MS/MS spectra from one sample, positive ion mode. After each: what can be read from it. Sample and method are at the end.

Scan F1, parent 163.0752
105.0338   100 "C7H5O+ loss of C3H6O"
163.0752   35 "C10H11O2+ (precursor)"
131.0491   13 "C9H7O+ loss of CH4O"
106.0371   8
139.9823   5
103.0545   5 "C8H7+ loss of C2H4O2"
123.0803   4
The ion is C10H11O2+. Possibly formed in the source. It comes off at 0.1 min.

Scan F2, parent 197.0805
151.0390   100 "C8H7O3+ loss of C2H6O"
95.0496   59 "C6H7O+ loss of C4H6O3"
179.0699   48 "C10H11O3+ loss of H2O"
140.0466   41 "C7H8O3+•"
125.0598   40 "C7H9O2+ loss of C3H4O2"
181.0858   40
137.0595   36 "C8H9O2+ loss of C2H4O2"
153.0909   32
100.0760   29
139.0751   29 "C8H11O2+ loss of C2H2O2"
99.0444   29 "C5H7O2+ loss of C5H6O2"
197.0809   29 "C10H13O4+ (precursor)"
109.0651   28 "C7H9O+ loss of C3H4O3"
179.1089   22
The ion is C10H13O4+. It comes off at 0.4 min.
Ranked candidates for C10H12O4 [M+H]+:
- Cantharidin, CC12C(=O)OC(=O)C1(C)C1CCC2O1: 0.34
- Simple Pyrone 3, COc1cc(=O)oc(C2(C)CO2)c1C: 0.04
- none of these: 0.62

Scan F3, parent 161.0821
161.0821   100 "C8H9N4+ (precursor)"
120.0558   81 "C6H6N3+ loss of C2H3N"
93.0451   52 "C5H5N2+ loss of C3H4N2"
105.0338   42
121.0644   21 "C6H7N3+•"
96.0448   19
119.0605   17 "C7H7N2+ loss of CH2N2"
134.0712   16 "C7H8N3+ loss of HCN"
95.0608   15 "C5H7N2+ loss of C3H2N2"
79.0296   10 "C4H3N2+ loss of C4H6N2"
111.0556   9
92.0499   8 "C6H6N+ loss of C2H3N3"
108.0559   7 "C5H6N3+ loss of C3H3N"
107.0605   5 "C6H7N2+ loss of C2H2N2"
The ion is C8H9N4+. It comes off at 0.4 min.

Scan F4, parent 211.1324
149.0598   100 "C9H9O2+ loss of C3H10O"
105.0340   77 "C7H5O+ loss of C5H14O2"
99.0444   62 "C5H7O2+ loss of C7H12O"
95.0859   56 "C7H11+ loss of C5H8O3"
109.1014   55 "C8H13+ loss of C4H6O3"
153.0911   54
167.0705   46 "C9H11O3+ loss of C3H8"
135.1172   42 "C10H15+ loss of C2H4O3"
107.0858   42 "C8H11+ loss of C4H8O3"
109.0655   42 "C7H9O+ loss of C5H10O2"
135.0819   37
193.1251   36
88.0769   32
81.0713   32
The ion is C12H19O3+. It comes off at 0.4 min.

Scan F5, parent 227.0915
167.0701   100 "C9H11O3+ loss of C2H4O2"
177.0544   34 "C10H9O3+ loss of CH6O2"
227.0890   19 "C11H15O5+ (precursor)"
149.0596   17 "C9H9O2+ loss of C2H6O3"
209.0795   12
168.0736   11
121.0649   9 "C8H9O+ loss of C3H6O4"
137.0597   8 "C8H9O2+ loss of C3H6O3"
191.0218   6
173.0123   5
178.0577   5
131.0490   5 "C9H7O+ loss of C2H8O4"
159.0439   4 "C10H7O2+ loss of CH8O3"
113.9639   4
Ion C11H15O5+, likely [M+H]+ of C11H14O5; structure open. It comes off at 0.5 min.

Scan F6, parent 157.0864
97.0651   100 "C6H9O+ loss of C2H4O2"
111.0807   71 "C7H11O+ loss of CH2O2"
139.0752   56 "C8H11O2+ loss of H2O"
128.9507   49
97.0288   43 "C5H5O2+ loss of C3H8O"
99.0444   35 "C5H7O2+ loss of C3H6O"
146.9612   34
125.0233   32
135.9453   27
115.0755   26 "C6H11O2+ loss of C2H2O"
125.0027   25
83.0497   19 "C5H7O+ loss of C3H6O2"
153.9557   19
93.0703   18 "C7H9+ loss of CH2O2 + H2O"
Ion C8H13O3+, likely [M+H]+ of C8H12O3; structure open. It comes off at 0.5 min.

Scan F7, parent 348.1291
348.1297   100 "C15H18N5O5+ (precursor)"
303.1083   53 "C14H15N4O4+ loss of CH3NO"
216.0885   20 "C10H10N5O+ loss of C5H8O4"
214.0611   12 "C11H8N3O2+ loss of C4H10N2O3"
203.0924   12
176.0818   11 "C9H10N3O+ loss of C6H8N2O4"
304.1117   10
188.0818   10 "C10H10N3O+ loss of C5H8N2O4"
259.0827   10 "C12H11N4O3+ loss of C3H7NO2"
277.0925   7 "C12H13N4O4+ loss of C3H5NO"
173.1284   6
86.0970   6 "C5H12N+"
231.0912   4
264.9997   4
[M+H]+ of C15H17N5O5: Kinetin Riboside, OCC1OC(n2cnc3c(NCc4ccco4)ncnc32)C(O)C1O, or an isomer much like it. It comes off at 0.6 min.
Ranked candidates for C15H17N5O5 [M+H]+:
- Kinetin Riboside, OCC1OC(n2cnc3c(NCc4ccco4)ncnc32)C(O)C1O: 0.48
- CC#Cc1nc(N)c2c(C(N)=O)cn(C3OC(CO)C(O)C3O)c2n1: 0.06
- none of these: 0.46

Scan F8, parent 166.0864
120.0809   100 "C8H10N+ loss of CH2O2"
121.0842   10
166.0860   4 "C9H12NO2+ (precursor)"
The ion is C9H12NO2+. It comes off at 0.6 min.

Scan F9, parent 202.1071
99.0445   100 "C5H7O2+ loss of C4H9NO2"
86.0606   71 "C4H8NO+ loss of C5H8O3"
132.1019   62 "C6H14NO2+ loss of C3H2O2"
86.0969   44 "C5H12N+ loss of C4H4O4"
184.0967   26 "C9H14NO3+ loss of H2O"
109.0651   24 "C7H9O+ loss of C2H7NO3"
104.0709   22 "C4H10NO2+ loss of C5H6O2"
167.0702   17 "C9H11O3+ loss of H2O + NH3"
141.0910   16 "C8H13O2+ loss of CH3NO2"
125.0599   15 "C7H9O2+ loss of C2H7NO2"
97.0652   15 "C6H9O+ loss of C3H7NO3"
139.0753   12 "C8H11O2+ loss of CH5NO2"
127.0755   12 "C7H11O2+ loss of C2H5NO2"
157.1355   11
The ion is C9H16NO4+. It comes off at 0.7 min.

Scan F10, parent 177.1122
97.0652   100 "C6H9O+ loss of C2H8O3"
141.0909   83 "C8H13O2+ loss of 2 H2O"
123.0805   11
142.0943   8
98.0684   8
81.0704   7 "C6H9+ loss of C2H8O4"
95.0860   7 "C7H11+ loss of CH6O4"
119.0492   6
Ion C8H17O4+, likely [M+H]+ of C8H16O4; structure open. It comes off at 0.8 min.
Ranked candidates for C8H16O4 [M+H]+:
- CC(O)C1(O)CCC(O)OC1C (in silico): 0.18
- 2,3-Dihydropyrenophorolic acid, CC(O)CCC(O)CCC(=O)O: 0.04
- none of these: 0.78

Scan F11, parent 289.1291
289.1290   100 "C14H17N4O3+ (precursor)"
139.0389   77 "C7H7O3+ loss of C7H10N4"
230.0809   59 "C13H12NO3+ loss of CH5N3"
123.0442   44 "C7H7O2+ loss of C7H10N4O"
135.0441   31 "C8H7O2+ loss of C6H10N4O"
176.1182   25 "C10H14N3+ loss of C4H3NO3"
231.0845   12
212.0703   11 "C13H10NO2+ loss of CH7N3O"
245.0441   11
111.0445   11 "C6H7O2+ loss of C8H10N4O"
151.0391   11 "C8H7O3+ loss of C6H10N4"
198.0873   10 "C8H12N3O3+ loss of C6H5N"
127.0406   10
165.0548   10 "C9H9O3+ loss of C5H8N4"
Ion C14H17N4O3+, likely [M+H]+ of C14H16N4O3; structure open. It comes off at 0.8 min.

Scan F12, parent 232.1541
85.0289   100 "C4H5O2+ loss of C7H17NO2"
232.1539   60 "C11H22NO4+ (precursor)"
86.0969   39 "C5H12N+ loss of C6H10O4"
97.0652   38 "C6H9O+ loss of C5H13NO3"
121.9663   34
215.0368   33
95.0496   32 "C6H7O+ loss of C5H15NO3"
99.0444   29 "C5H7O2+ loss of C6H15NO2"
199.0961   28
109.0650   23 "C7H9O+ loss of C4H13NO3"
173.0815   20 "C8H13O4+ loss of C3H9N"
181.0883   20
153.0907   18
214.1468   18
The ion is C11H22NO4+. It comes off at 0.9 min.

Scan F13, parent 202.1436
184.1330   100 "C10H18NO2+ loss of H2O"
86.0605   64 "C4H8NO+ loss of C6H12O2"
87.0445   36 "C4H7O2+ loss of C6H13NO"
99.0444   36 "C5H7O2+ loss of C5H13NO"
202.1435   30 "C10H20NO3+ (precursor)"
141.0908   28 "C8H13O2+ loss of C2H7NO"
171.0853   25
169.0857   21
81.0704   18 "C6H9+ loss of C4H11NO3"
116.1071   16 "C6H14NO+ loss of C4H6O2"
109.0650   16 "C7H9O+ loss of C3H11NO2"
184.0971   15
125.0597   14 "C7H9O2+ loss of C3H11NO"
185.1363   13
Ion C10H20NO3+, likely [M+H]+ of C10H19NO3; structure open. It comes off at 0.9 min.

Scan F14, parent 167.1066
109.0651   100 "C7H9O+ loss of C3H6O"
125.0598   87 "C7H9O2+ loss of C3H6"
149.0597   54
123.0805   54
107.0858   52 "C8H11+ loss of C2H4O2"
167.1064   43 "C10H15O2+ (precursor)"
81.0704   37 "C6H9+ loss of C4H6O2"
95.0859   37 "C7H11+ loss of C3H4O2"
85.0653   34 "C5H9O+ loss of C5H6O"
151.0753   31 "C9H11O2+ loss of CH4"
84.9602   29
97.0652   29 "C6H9O+ loss of C4H6O"
93.0703   29 "C7H9+ loss of C3H6O2"
111.0443   28 "C6H7O2+ loss of C4H8"
Ion C10H15O2+, likely [M+H]+ of C10H14O2; structure open. It comes off at 1.0 min.

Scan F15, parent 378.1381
199.0600   100 "C9H11O5+ loss of C6H13NO5"
181.0857   78 "C10H13O3+ loss of C5H11NO7"
155.0701   62 "C8H11O3+"
140.0467   49 "C7H8O3+•"
199.0963   39 "C10H15O4+ loss of C5H9NO6"
85.0289   16 "C4H5O2+"
123.0442   15 "C7H7O2+"
200.0637   12
181.0504   12 "C9H9O4+ loss of C6H15NO6"
95.0496   8 "C6H7O+"
156.0739   8
182.0896   8
180.0867   7 "C6H14NO5+ loss of C9H10O5"
137.0614   6
[M+NH4]+ of C15H20O10: Glucosyringic acid, COc1cc(C(=O)O)cc(OC)c1OC1OC(CO)C(O)C(O)C1O, or an isomer much like it. Class: Tannins. It comes off at 1.1 min.
Ranked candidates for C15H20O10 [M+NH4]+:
- Glucosyringic acid, COc1cc(C(=O)O)cc(OC)c1OC1OC(CO)C(O)C(O)C1O: 0.35
- Benzoic acid + 1O, 2MeO, O-Hex, COc1cc(C(=O)OC2OC(CO)C(O)C(O)C2O)cc(OC)c1O: 0.18
- none of these: 0.47

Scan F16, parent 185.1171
125.0599   100 "C7H9O2+ loss of C3H8O"
109.0650   92 "C7H9O+ loss of C3H8O2"
107.0858   77 "C8H11+ loss of C2H6O3"
125.0962   76
85.0653   69 "C5H9O+ loss of C5H8O2"
123.0806   65
167.1065   62 "C10H15O2+ loss of H2O"
111.0807   59 "C7H11O+ loss of C3H6O2"
97.0653   53 "C6H9O+ loss of C4H8O2"
81.0704   53 "C6H9+ loss of C4H8O3"
95.0860   48 "C7H11+ loss of C3H6O3"
153.0547   46
139.0753   40 "C8H11O2+ loss of C2H6O"
141.0909   38 "C8H13O2+ loss of C2H4O"
Ion C10H17O3+, likely [M+H]+ of C10H16O3; structure open. It comes off at 1.1 min.

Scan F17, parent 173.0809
137.0597   100 "C8H9O2+ loss of 2 H2O"
97.0652   88 "C6H9O+ loss of C2H4O3"
109.0651   87 "C7H9O+ loss of CH2O2 + H2O"
81.0704   76 "C6H9+ loss of C2H4O4"
113.0599   69 "C6H9O2+ loss of C2H4O2"
155.1066   64
127.0755   59 "C7H11O2+ loss of CH2O2"
85.0653   36 "C5H9O+ loss of C3H4O3"
95.0860   31 "C7H11+ loss of CH2O4"
93.0703   31 "C7H9+ loss of CH4O4"
111.0445   29 "C6H7O2+ loss of C2H6O2"
139.0752   29
99.0455   28
155.0700   28 "C8H11O3+ loss of H2O"
The ion is C8H13O4+. It comes off at 1.2 min.

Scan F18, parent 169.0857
109.0650   100 "C7H9O+ loss of C2H4O2"
123.0806   95
141.0545   81 "C7H9O3+ loss of C2H4"
151.0752   73 "C9H11O2+ loss of H2O"
133.0648   71 "C9H9O+ loss of 2 H2O"
111.0444   45 "C6H7O2+ loss of C3H6O"
81.0705   44 "C6H9+ loss of C3H4O3"
169.0857   43 "C9H13O3+ (precursor)"
95.0859   40 "C7H11+ loss of C2H2O3"
105.0702   35 "C8H9+ loss of CH2O2 + H2O"
125.0598   33 "C7H9O2+ loss of C2H4O"
107.0858   32 "C8H11+ loss of CH2O3"
95.0496   29 "C6H7O+ loss of C3H6O2"
124.0770   27
The ion is C9H13O3+. It comes off at 1.3 min.

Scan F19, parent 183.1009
123.0806   100
125.0598   72 "C7H9O2+ loss of C3H6O"
165.0909   69 "C10H13O2+ loss of H2O"
183.1003   67 "C10H15O3+ (precursor)"
99.0444   46 "C5H7O2+ loss of C5H8O"
137.0960   41 "C9H13O+ loss of CH2O2"
95.0859   31 "C7H11+ loss of C3H4O3"
97.0652   29 "C6H9O+ loss of C4H6O2"
93.0703   26 "C7H9+ loss of C3H6O3"
113.9639   23
155.1065   21 "C9H15O2+ loss of CO"
147.0803   18 "C10H11O+ loss of 2 H2O"
95.0496   17 "C6H7O+ loss of C4H8O2"
109.0650   15 "C7H9O+ loss of C3H6O2"
The ion is C10H15O3+. It comes off at 1.3 min.

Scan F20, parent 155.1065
97.0652   100 "C6H9O+ loss of C3H6O"
95.0496   75 "C6H7O+ loss of C3H8O"
155.1065   74 "C9H15O2+ (precursor)"
99.0444   49 "C5H7O2+ loss of C4H8"
81.0704   48 "C6H9+ loss of C3H6O2"
111.0443   47 "C6H7O2+ loss of C3H8"
109.0651   44 "C7H9O+ loss of C2H6O"
95.0859   40 "C7H11+ loss of C2H4O2"
111.0807   29 "C7H11O+ loss of C2H4O"
93.0703   26 "C7H9+ loss of C2H6O2"
113.9639   22
137.0597   21
109.1014   20 "C8H13+ loss of CH2O2"
139.0752   20 "C8H11O2+ loss of CH4"
The ion is C9H15O2+. It comes off at 1.4 min.

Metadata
Source given for the study: drinking fountain
MS platform: Q Exactive
Preparation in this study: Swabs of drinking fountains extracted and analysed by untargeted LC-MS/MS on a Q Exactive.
Setting: public drinking fountain
Material: drinking fountain swab
Data set: Wide MS Course Human Habitat Group 5
Repository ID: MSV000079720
